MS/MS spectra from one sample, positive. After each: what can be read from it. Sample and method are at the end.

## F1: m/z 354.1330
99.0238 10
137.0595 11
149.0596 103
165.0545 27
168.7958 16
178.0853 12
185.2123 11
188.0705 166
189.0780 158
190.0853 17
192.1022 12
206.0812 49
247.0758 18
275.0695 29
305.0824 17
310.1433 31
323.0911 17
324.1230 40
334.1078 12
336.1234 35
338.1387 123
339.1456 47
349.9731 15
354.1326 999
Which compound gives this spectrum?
Level 3: C20H19NO5 | [M+H]+ | Protopine or isomer | CN1CCc2cc3c(cc2C(=O)Cc2ccc4c(c2C1)OCO4)OCO3 Could also be 3-methyl-8,10,20,22-tetraoxa-3-azapentacyclo[15.7.0.0,.0,.0,]tetracosa-1(17),5,7(11),12,18,23-hexaen-14-one (CN1Cc2cc3c(cc2CCC(=O)c2cc4c(cc2C1)OCO4)OCO3). Retention 4.3 min.
Peak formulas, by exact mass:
  m/z 149.0596 C9H9O2+
  m/z 165.0545 C9H9O3+ loss of C11H11NO2
  m/z 178.0853 C10H12NO2+ loss of C10H8O3
  m/z 188.0705 C11H10NO2+ loss of C9H10O3
  m/z 189.0780 C11H11NO2+•
  m/z 190.0853 C11H12NO2+ loss of C9H8O3
  m/z 192.1022 C11H14NO2+ loss of C9H6O3
  m/z 206.0812 C11H12NO3+ loss of C9H8O2
  m/z 247.0758 C17H11O2+ loss of C3H9NO3
  m/z 275.0695 C18H11O3+ loss of C2H9NO2
  m/z 323.0911 C19H15O5+ loss of CH5N
  m/z 336.1234 C20H18NO4+ loss of H2O
  m/z 354.1326 precursor

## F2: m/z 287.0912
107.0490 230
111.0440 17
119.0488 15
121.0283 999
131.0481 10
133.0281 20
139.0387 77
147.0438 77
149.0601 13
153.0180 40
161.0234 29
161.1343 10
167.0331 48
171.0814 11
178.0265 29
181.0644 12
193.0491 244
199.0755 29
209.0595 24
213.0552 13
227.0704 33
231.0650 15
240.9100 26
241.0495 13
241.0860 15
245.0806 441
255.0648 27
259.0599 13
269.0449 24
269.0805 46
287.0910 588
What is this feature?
[M+H]+ of licochalcone B (C16H14O5); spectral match. COc1c(C=CC(=O)c2ccc(O)cc2)ccc(O)c1O. Retention 4.5 min.
Peak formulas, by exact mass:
  m/z 107.0490 C7H7O+ loss of C9H8O4
  m/z 121.0283 C7H5O2+ from *C(=O)c1ccc(O)cc1
  m/z 139.0387 C7H7O3+ from *c1ccc(O)c(O)c1OC
  m/z 147.0438 C9H7O2+ coumaroyl acylium
  m/z 161.0234 C9H5O3+ loss of C7H10O2
  m/z 167.0331 C8H7O4+ loss of C8H8O
  m/z 193.0491 C10H9O4+ from *C(=O)C=Cc1ccc(O)c(O)c1OC
  m/z 227.0704 C14H11O3+ loss of C2H4O2
  m/z 245.0806 C14H13O4+ loss of C2H2O
  m/z 255.0648 C15H11O4+ loss of CH4O
  m/z 269.0805 C16H13O4+ loss of H2O
  m/z 287.0910 precursor

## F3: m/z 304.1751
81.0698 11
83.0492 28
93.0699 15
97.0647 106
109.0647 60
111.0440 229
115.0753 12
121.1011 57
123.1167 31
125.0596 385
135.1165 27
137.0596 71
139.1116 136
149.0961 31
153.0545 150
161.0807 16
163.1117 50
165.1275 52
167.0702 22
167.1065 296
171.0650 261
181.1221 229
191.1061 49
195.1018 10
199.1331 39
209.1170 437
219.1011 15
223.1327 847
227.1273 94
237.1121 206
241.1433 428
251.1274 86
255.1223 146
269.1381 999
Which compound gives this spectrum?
C14H22O6, seen as [M+NH4]+. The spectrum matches methyl 2-ethyl-4-[(3R,4R,5S)-5-hydroxy-4,5-dimethyl-2-oxooxolan-3-yl]-2-methyl-3-oxobutanoate, CCC(C)(C(=O)CC1C(=O)OC(C)(O)C1C)C(=O)OC (MSI level 2). Retention 4.7 min.
Peak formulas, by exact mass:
  m/z 109.0647 C7H9O+ loss of C7H17NO5
  m/z 111.0440 C6H7O2+ loss of C8H19NO4
  m/z 121.1011 C9H13+ loss of C5H13NO6
  m/z 123.1167 C9H15+ loss of C5H11NO6
  m/z 125.0596 C7H9O2+ loss of C7H17NO4
  m/z 137.0596 C8H9O2+ loss of C6H17NO4
  m/z 139.1116 C9H15O+ loss of C5H11NO5
  m/z 149.0961 C10H13O+ loss of C4H13NO5
  m/z 153.0545 C8H9O3+ loss of C6H17NO3
  m/z 165.1275 C11H17O+ loss of C3H9NO5
  m/z 167.0702 C9H11O3+ loss of C5H15NO3
  m/z 167.1065 C10H15O2+ loss of C4H11NO4
  m/z 171.0650 C8H11O4+ from *C(=O)CC1C(=O)OC(C)(O)C1C
  m/z 181.1221 C11H17O2+ loss of C3H9NO4
  m/z 191.1061 C12H15O2+ loss of C2H11NO4
  m/z 199.1331 C11H19O3+ loss of C3H7NO3
  m/z 209.1170 C12H17O3+ loss of C2H9NO3
  m/z 219.1011 C13H15O3+ loss of CH11NO3
  m/z 223.1327 C13H19O3+ loss of CH7NO3
  m/z 227.1273 C12H19O4+ from *C(C)(CC)C(=O)CC1C(=O)OC(C)(O)C1C
  m/z 237.1121 C13H17O4+ loss of CH9NO2
  m/z 241.1433 C13H21O4+ loss of CH5NO2
  m/z 251.1274 C14H19O4+ loss of 2 H2O + NH3
  m/z 255.1223 C13H19O5+ loss of CH7NO
  m/z 269.1381 C14H21O5+ loss of H2O + NH3

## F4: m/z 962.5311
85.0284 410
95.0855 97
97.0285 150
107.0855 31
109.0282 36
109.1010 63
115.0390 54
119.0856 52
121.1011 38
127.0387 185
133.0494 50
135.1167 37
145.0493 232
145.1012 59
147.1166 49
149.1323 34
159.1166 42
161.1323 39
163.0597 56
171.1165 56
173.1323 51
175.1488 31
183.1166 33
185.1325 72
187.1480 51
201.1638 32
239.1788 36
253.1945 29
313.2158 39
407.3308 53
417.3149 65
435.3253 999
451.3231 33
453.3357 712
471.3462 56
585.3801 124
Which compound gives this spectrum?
[M+NH4]+ of C47H76O19; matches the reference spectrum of C1(OC(=O)C(C)=CCCC(C)C2CC(O)C3(C)C4CCC5C(C)(C)C(OC6OC(COC7OCC(O)C(O)C7O)C(O)C(O)C6O)CCC56CC46CC(O)C23C)OC(CO)C(O)C(O)C1O. Regioisomers cannot be ruled out by MS2. Retention 4.7 min.
Peak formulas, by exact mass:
  m/z 85.0284 C4H5O2+
  m/z 95.0855 C7H11+
  m/z 97.0285 C5H5O2+
  m/z 107.0855 C8H11+
  m/z 109.0282 C6H5O2+
  m/z 109.1010 C8H13+
  m/z 115.0390 C5H7O3+
  m/z 119.0856 C9H11+
  m/z 121.1011 C9H13+
  m/z 127.0387 C6H7O3+
  m/z 133.0494 C5H9O4+
  m/z 135.1167 C10H15+
  m/z 145.0493 C6H9O4+
  m/z 145.1012 C11H13+
  m/z 147.1166 C11H15+
  m/z 149.1323 C11H17+
  m/z 159.1166 C12H15+
  m/z 161.1323 C12H17+
  m/z 163.0597 C6H11O5+
  m/z 171.1165 C13H15+
  m/z 173.1323 C13H17+
  m/z 175.1488 C13H19+
  m/z 185.1325 C14H17+
  m/z 187.1480 C14H19+
  m/z 201.1638 C15H21+
  m/z 239.1788 C18H23+
  m/z 253.1945 C19H25+
  m/z 313.2158 C21H29O2+
  m/z 407.3308 C29H43O+
  m/z 417.3149 C30H41O+
  m/z 435.3253 C30H43O2+
  m/z 453.3357 C30H45O3+

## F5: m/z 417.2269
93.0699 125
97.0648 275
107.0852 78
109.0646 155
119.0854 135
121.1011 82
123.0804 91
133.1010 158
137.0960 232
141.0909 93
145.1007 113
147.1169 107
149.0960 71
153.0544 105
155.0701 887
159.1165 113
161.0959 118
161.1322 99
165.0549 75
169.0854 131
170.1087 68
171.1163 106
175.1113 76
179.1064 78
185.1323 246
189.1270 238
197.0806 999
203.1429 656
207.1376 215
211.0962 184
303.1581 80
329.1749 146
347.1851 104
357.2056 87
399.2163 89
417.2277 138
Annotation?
The ion is C24H33O6+. Retention 4.9 min.
Peak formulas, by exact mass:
  m/z 93.0699 C7H9+
  m/z 97.0648 C6H9O+
  m/z 107.0852 C8H11+
  m/z 109.0646 C7H9O+
  m/z 119.0854 C9H11+
  m/z 121.1011 C9H13+
  m/z 123.0804 C8H11O+
  m/z 133.1010 C10H13+
  m/z 137.0960 C9H13O+
  m/z 141.0909 C8H13O2+
  m/z 145.1007 C11H13+
  m/z 147.1169 C11H15+
  m/z 149.0960 C10H13O+
  m/z 153.0544 C8H9O3+
  m/z 155.0701 C8H11O3+
  m/z 159.1165 C12H15+
  m/z 161.0959 C11H13O+
  m/z 161.1322 C12H17+
  m/z 165.0549 C9H9O3+
  m/z 169.0854 C9H13O3+
  m/z 171.1163 C13H15+
  m/z 175.1113 C12H15O+
  m/z 179.1064 C11H15O2+
  m/z 185.1323 C14H17+
  m/z 189.1270 C13H17O+
  m/z 197.0806 C10H13O4+
  m/z 203.1429 C14H19O+
  m/z 207.1376 C13H19O2+
  m/z 211.0962 C11H15O4+
  m/z 303.1581 C18H23O4+ loss of C6H10O2
  m/z 329.1749 C20H25O4+ loss of C4H8O2
  m/z 347.1851 C20H27O5+ loss of C4H6O
  m/z 357.2056 C22H29O4+ loss of C2H4O2
  m/z 399.2163 C24H31O5+ loss of H2O
  m/z 417.2277 precursor

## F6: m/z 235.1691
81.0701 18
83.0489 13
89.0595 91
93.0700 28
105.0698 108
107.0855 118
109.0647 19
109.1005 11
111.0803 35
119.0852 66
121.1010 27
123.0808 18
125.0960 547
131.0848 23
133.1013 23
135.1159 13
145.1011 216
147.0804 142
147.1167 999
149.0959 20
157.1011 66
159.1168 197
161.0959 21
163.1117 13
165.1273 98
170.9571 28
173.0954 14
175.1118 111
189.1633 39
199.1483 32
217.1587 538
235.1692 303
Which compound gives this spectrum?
The ion is C15H23O2+. Retention 4.9 min.
Peak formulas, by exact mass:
  m/z 105.0698 C8H9+ loss of C7H14O2
  m/z 107.0855 C8H11+ loss of C7H12O2
  m/z 119.0852 C9H11+ loss of C6H12O2
  m/z 125.0960 C8H13O+ loss of C7H10O
  m/z 145.1011 C11H13+ loss of C4H10O2
  m/z 147.0804 C10H11O+ loss of C5H12O
  m/z 147.1167 C11H15+ loss of C4H8O2
  m/z 157.1011 C12H13+ loss of C3H10O2
  m/z 159.1168 C12H15+ loss of C3H8O2
  m/z 165.1273 C11H17O+ loss of C4H6O
  m/z 175.1118 C12H15O+ loss of C3H8O
  m/z 217.1587 C15H21O+ loss of H2O
  m/z 235.1692 precursor

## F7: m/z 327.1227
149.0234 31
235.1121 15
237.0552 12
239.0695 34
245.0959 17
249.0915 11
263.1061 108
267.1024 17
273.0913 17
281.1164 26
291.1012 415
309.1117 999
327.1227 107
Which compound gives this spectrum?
The ion is C19H19O5+. Retention 5.0 min.
Peak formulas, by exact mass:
  m/z 263.1061 C18H15O2+ loss of CH2O2 + H2O
  m/z 291.1012 C19H15O3+ loss of 2 H2O
  m/z 309.1117 C19H17O4+ loss of H2O
  m/z 327.1227 precursor

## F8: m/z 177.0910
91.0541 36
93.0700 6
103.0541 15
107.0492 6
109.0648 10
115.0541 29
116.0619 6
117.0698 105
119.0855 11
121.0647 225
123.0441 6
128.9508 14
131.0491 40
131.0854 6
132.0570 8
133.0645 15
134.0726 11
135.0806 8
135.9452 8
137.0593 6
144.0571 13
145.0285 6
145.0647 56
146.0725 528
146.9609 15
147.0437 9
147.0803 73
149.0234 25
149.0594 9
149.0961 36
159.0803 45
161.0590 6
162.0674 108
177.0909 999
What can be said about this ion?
The ion is C11H13O2+. Retention 5.1 min.
Peak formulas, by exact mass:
  m/z 91.0541 C7H7+ loss of C4H6O2
  m/z 115.0541 C9H7+ loss of C2H6O2
  m/z 117.0698 C9H9+ loss of C2H4O2
  m/z 121.0647 C8H9O+ loss of C3H4O
  m/z 131.0491 C9H7O+ loss of C2H6O
  m/z 145.0647 C10H9O+ loss of CH4O
  m/z 146.0725 C10H10O+•
  m/z 147.0803 C10H11O+ loss of CH2O
  m/z 149.0961 C10H13O+ loss of CO
  m/z 159.0803 C11H11O+ loss of H2O
  m/z 162.0674 C10H10O2+•
  m/z 177.0909 precursor

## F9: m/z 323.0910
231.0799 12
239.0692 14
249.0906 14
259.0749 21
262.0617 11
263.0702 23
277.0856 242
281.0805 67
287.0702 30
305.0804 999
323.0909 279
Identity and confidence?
[M+H]+, C19H14O5, c1(O)cccc2c1C(=O)c1ccc3c(c1C2=O)C(=O)CC(C)(O)C3, Tetrangomycin [level 2]. Retention 5.3 min.
Peak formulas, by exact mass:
  m/z 231.0799 C17H11O+ loss of C2H4O4
  m/z 239.0692 C15H11O3+ loss of C4H4O2
  m/z 249.0906 C17H13O2+ loss of C2H2O3
  m/z 259.0749 C18H11O2+ loss of CH2O2 + H2O
  m/z 263.0702 C17H11O3+ loss of C2H4O2
  m/z 277.0856 C18H13O3+ loss of CH2O2
  m/z 281.0805 C17H13O4+ loss of C2H2O
  m/z 287.0702 C19H11O3+ loss of 2 H2O
  m/z 305.0804 C19H13O4+ loss of H2O
  m/z 323.0909 precursor

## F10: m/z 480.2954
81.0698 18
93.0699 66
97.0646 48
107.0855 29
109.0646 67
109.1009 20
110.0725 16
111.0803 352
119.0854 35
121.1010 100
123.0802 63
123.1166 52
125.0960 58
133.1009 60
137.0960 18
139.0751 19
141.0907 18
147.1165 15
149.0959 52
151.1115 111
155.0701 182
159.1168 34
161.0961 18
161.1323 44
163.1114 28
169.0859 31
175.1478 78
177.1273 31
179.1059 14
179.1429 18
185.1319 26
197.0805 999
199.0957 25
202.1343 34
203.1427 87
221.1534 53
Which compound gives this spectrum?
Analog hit: Verrucosidinol | COc1c(C)c(C(C)(O)C(O)C(C)=CC(C)=CC2(C)OC(C)C3(C)OC23)oc(=O)c1C | [M+NH4]+ | delta +28.0313 | +C2H4. Formula C26H38O7, [M+NH4]+. The scaffold is a hypothesis. Retention 5.3 min.
Peak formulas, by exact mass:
  m/z 81.0698 C6H9+
  m/z 93.0699 C7H9+
  m/z 97.0646 C6H9O+
  m/z 107.0855 C8H11+
  m/z 109.0646 C7H9O+
  m/z 109.1009 C8H13+
  m/z 111.0803 C7H11O+
  m/z 119.0854 C9H11+
  m/z 121.1010 C9H13+
  m/z 123.0802 C8H11O+
  m/z 123.1166 C9H15+
  m/z 125.0960 C8H13O+
  m/z 133.1009 C10H13+
  m/z 137.0960 C9H13O+
  m/z 141.0907 C8H13O2+
  m/z 147.1165 C11H15+
  m/z 149.0959 C10H13O+
  m/z 151.1115 C10H15O+
  m/z 155.0701 C8H11O3+
  m/z 159.1168 C12H15+
  m/z 161.1323 C12H17+
  m/z 163.1114 C11H15O+
  m/z 169.0859 C9H13O3+
  m/z 175.1478 C13H19+
  m/z 177.1273 C12H17O+
  m/z 179.1059 C11H15O2+
  m/z 179.1429 C12H19O+
  m/z 197.0805 C10H13O4+
  m/z 199.0957 C10H15O4+
  m/z 203.1427 C14H19O+
  m/z 221.1534 C14H21O2+

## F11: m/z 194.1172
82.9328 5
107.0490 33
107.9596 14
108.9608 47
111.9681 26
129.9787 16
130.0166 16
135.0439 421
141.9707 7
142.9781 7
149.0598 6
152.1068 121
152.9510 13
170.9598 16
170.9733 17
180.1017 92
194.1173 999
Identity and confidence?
The ion is C11H16NO2+. Retention 5.4 min.
Ranked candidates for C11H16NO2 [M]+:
  (4-carboxyphenyl)methyl-trimethylazanium, C[N+](C)(C)Cc1ccc(C(=O)O)cc1, p=0.29
  none of these, p=0.71
Peak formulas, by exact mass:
  m/z 107.0490 C7H7O+ loss of C4H9NO
  m/z 135.0439 C8H7O2+ loss of C3H9N
  m/z 152.1068 C9H14NO+ loss of C2H2O
  m/z 180.1017 C10H14NO2+ loss of CH2
  m/z 194.1173 precursor

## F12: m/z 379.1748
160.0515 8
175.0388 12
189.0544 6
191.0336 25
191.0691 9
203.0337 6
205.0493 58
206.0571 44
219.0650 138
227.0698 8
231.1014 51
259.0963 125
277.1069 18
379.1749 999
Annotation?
[2,3-dihydroxy-1-(7-methoxy-2-oxochromen-6-yl)-3-methylbutyl] 3-methylbutanoate [IIN-based: Match], C20H26O7, [M+H]+, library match (level 2). SMILES COc1cc2oc(=O)ccc2cc1C(OC(=O)CC(C)C)C(O)C(C)(C)O. Retention 5.5 min.
Peak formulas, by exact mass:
  m/z 175.0388 C10H7O3+ from *c1cc2ccc(=O)oc2cc1OC
  m/z 189.0544 C11H9O3+ loss of C9H18O4
  m/z 191.0336 C10H7O4+ loss of C10H20O3
  m/z 191.0691 C11H11O3+ loss of C9H16O4
  m/z 203.0337 C11H7O4+ loss of C9H20O3
  m/z 205.0493 C11H9O4+ loss of C9H18O3
  m/z 206.0571 C11H10O4+•
  m/z 219.0650 C12H11O4+ loss of C8H16O3
  m/z 231.1014 C14H15O3+ loss of C6H12O4
  m/z 259.0963 C15H15O4+ loss of C5H12O3
  m/z 277.1069 C15H17O5+ from *C(c1cc2ccc(=O)oc2cc1OC)C(O)C(C)(C)O
  m/z 379.1749 precursor

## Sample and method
Acquired on: Q Exactive
Preparation in this study: NIH natural product mixture, reversed-phase LC-MS/MS on Q Exactive in data-dependent mode, positive mode, with post-column infusion of salt solution or water; triplicate injections.
Treatment: post-column water (control)
Material: NIH natural product standard mixture
Project: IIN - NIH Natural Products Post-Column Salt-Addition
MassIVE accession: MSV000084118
